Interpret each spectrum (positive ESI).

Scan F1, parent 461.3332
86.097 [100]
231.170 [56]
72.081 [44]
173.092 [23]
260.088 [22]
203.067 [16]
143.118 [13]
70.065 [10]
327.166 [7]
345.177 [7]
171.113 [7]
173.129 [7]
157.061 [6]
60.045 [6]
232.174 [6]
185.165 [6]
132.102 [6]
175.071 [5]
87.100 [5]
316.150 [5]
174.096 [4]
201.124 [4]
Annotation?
Ion formula C22H45N4O6+; adduct and structure open. Class: Carboxylic acids and derivatives. Eluted at 0.9 min.
Annotated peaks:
60.045 C2H6NO+
70.065 C4H8N+
72.081 C4H10N+
86.097 C5H12N+
132.102 C6H14NO2+
143.118 C7H15N2O+
157.061 C6H9N2O3+
171.113 C8H15N2O2+
173.092 C7H13N2O3+
173.129 C8H17N2O2+
175.071 C6H11N2O4+
185.165 C10H21N2O+
201.124 C9H17N2O3+
203.067 C7H11N2O5+
231.170 C11H23N2O3+

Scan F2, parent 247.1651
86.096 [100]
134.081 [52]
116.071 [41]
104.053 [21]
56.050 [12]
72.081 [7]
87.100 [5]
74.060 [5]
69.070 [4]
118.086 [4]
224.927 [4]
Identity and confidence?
Ion formula C11H23N2O4+; adduct and structure open. Eluted at 0.9 min.
Annotated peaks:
56.050 C3H6N+
69.070 C5H9+
72.081 C4H10N+
74.060 C3H8NO+
86.096 C5H12N+
116.071 C5H10NO2+
118.086 C5H12NO2+
134.081 C5H12NO3+

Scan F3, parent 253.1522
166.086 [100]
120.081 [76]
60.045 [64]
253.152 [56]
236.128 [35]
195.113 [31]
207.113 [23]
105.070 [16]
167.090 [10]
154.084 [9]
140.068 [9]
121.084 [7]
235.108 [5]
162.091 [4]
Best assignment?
Ion C11H22N2NaO3+, likely [M+Na]+ of C11H22N2O3; structure open. Eluted at 0.9 min.
Possible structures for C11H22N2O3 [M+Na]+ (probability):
ValylIsoleucine, CCC(C)C(NC(=O)C(N)C(C)C)C(=O)O, p=0.05
Valylleucine, CC(C)CC(NC(=O)C(N)C(C)C)C(=O)O, p=0.04
H-Ile-Val-OH, CCC(C)C(N)C(=O)NC(C(=O)O)C(C)C, p=0.03
Leucylvaline, CC(C)CC(N)C(=O)NC(C(=O)O)C(C)C, p=0.03
not listed, p=0.85
Annotated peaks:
60.045 C2H6NO+
105.070 C8H9+
120.081 C8H10N+
140.068 C5H11NNaO2+
154.084 C6H13NNaO2+
162.091 C10H12NO+
166.086 C9H12NO2+
253.152 precursor

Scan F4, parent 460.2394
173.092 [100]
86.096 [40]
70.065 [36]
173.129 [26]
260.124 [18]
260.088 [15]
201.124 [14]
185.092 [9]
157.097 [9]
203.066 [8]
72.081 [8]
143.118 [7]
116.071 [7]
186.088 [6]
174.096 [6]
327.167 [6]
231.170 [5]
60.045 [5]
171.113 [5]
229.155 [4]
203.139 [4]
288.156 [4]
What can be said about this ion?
Ion C19H34N5O8+, likely [M+H]+ of C19H33N5O8; structure open. Eluted at 0.9 min.
Annotated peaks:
60.045 C2H6NO+
70.065 C4H8N+
72.081 C4H10N+
86.096 C5H12N+
116.071 C5H10NO2+
143.118 C7H15N2O+
157.097 C7H13N2O2+
171.113 C8H15N2O2+
173.092 C7H13N2O3+
173.129 C8H17N2O2+
185.092 C8H13N2O3+
186.088 C7H12N3O3+
201.124 C9H17N2O3+
203.066 C7H11N2O5+
203.139 C9H19N2O3+
229.155 C11H21N2O3+
231.170 C11H23N2O3+
260.088 C9H14N3O6+
260.124 C10H18N3O5+
288.156 C12H22N3O5+
327.167 C14H23N4O5+

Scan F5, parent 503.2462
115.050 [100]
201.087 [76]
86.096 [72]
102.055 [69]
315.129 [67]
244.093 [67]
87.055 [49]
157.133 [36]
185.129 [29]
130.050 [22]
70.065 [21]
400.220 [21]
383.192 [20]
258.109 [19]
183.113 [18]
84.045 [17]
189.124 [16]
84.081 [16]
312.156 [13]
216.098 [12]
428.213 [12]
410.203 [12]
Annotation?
Ion C20H35N6O9+, likely [M+H]+ of C20H34N6O9; structure open. Eluted at 0.9 min.
Annotated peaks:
70.065 C4H8N+
84.045 C4H6NO+
84.081 C5H10N+
86.096 C5H12N+
87.055 C3H7N2O+
102.055 C4H8NO2+
115.050 C4H7N2O2+
130.050 C5H8NO3+
157.133 C8H17N2O+
183.113 C9H15N2O2+
185.129 C9H17N2O2+
189.124 C8H17N2O3+
201.087 C8H13N2O4+
216.098 C8H14N3O4+
244.093 C9H14N3O5+
258.109 C10H16N3O5+
312.156 C14H22N3O5+
315.129 C12H19N4O6+
383.192 C17H27N4O6+
400.220 C17H30N5O6+
410.203 C18H28N5O6+
428.213 C18H30N5O7+

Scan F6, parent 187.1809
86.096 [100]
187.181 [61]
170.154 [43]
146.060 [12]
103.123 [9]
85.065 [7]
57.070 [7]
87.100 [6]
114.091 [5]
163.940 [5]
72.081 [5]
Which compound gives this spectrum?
Ion C10H23N2O+, likely [M+H]+ of C10H22N2O; structure open. Eluted at 1.0 min.
Annotated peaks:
57.070 C4H9+
72.081 C4H10N+
85.065 C5H9O+
86.096 C5H12N+
103.123 C5H15N2+
114.091 C6H12NO+
170.154 C10H20NO+
187.181 precursor

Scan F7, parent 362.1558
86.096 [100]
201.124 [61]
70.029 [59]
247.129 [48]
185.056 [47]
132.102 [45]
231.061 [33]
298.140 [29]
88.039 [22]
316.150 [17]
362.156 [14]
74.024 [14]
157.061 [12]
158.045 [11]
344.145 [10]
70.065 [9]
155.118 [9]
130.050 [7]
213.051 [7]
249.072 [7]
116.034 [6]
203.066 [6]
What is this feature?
Ion C14H24N3O8+, likely [M+H]+ of C14H23N3O8; structure open. Eluted at 1.0 min.
Possible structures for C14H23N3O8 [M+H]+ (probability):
Asp-Asp-Ile, CCC(C)C(NC(=O)C(CC(=O)O)NC(=O)C(N)CC(=O)O)C(=O)O, p=0.12
Asp-Asp-Leu, CC(C)CC(NC(=O)C(CC(=O)O)NC(=O)C(N)CC(=O)O)C(=O)O, p=0.11
not listed, p=0.77
Annotated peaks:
70.029 C3H4NO+
70.065 C4H8N+
74.024 C2H4NO2+
86.096 C5H12N+
88.039 C3H6NO2+
116.034 C4H6NO3+
130.050 C5H8NO3+
132.102 C6H14NO2+
155.118 C8H15N2O+
157.061 C6H9N2O3+
158.045 C6H8NO4+
185.056 C7H9N2O4+
201.124 C9H17N2O3+
203.066 C7H11N2O5+
213.051 C8H9N2O5+
231.061 C8H11N2O6+
247.129 C10H19N2O5+
249.072 C8H13N2O7+
298.140 C13H20N3O5+
316.150 C13H22N3O6+
344.145 C14H22N3O7+
362.156 precursor

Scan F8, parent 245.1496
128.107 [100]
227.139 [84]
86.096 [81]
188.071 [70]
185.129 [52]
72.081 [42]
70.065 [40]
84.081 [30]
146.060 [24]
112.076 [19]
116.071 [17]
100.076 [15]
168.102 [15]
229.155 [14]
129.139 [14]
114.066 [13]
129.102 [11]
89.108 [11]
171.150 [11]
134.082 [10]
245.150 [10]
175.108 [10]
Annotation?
Ion C11H21N2O4+, likely [M+H]+ of C11H20N2O4; structure open. Eluted at 1.0 min.
Possible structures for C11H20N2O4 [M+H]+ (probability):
CC(=O)NCCCCCNC(=O)CCC(=O)O (in silico), p=0.20
not listed, p=0.80
Annotated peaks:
70.065 C4H8N+
72.081 C4H10N+
84.081 C5H10N+
86.096 C5H12N+
89.108 C4H13N2+
100.076 C5H10NO+
112.076 C6H10NO+
116.071 C5H10NO2+
128.107 C7H14NO+
129.102 C6H13N2O+
129.139 C7H17N2+
134.082 C5H12NO3+
146.060 C9H8NO+
168.102 C9H14NO2+
171.150 C9H19N2O+
175.108 C7H15N2O3+
185.129 C9H17N2O2+
227.139 C11H19N2O3+
245.150 precursor

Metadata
Source: Homo sapiens
MS platform: Q Exactive
Study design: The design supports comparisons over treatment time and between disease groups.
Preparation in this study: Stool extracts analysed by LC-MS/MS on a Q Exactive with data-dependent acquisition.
Time: week 1
Clinical group: ulcerative colitis
Material: feces
Study: Untargeted Metabolomics Samples UCSD
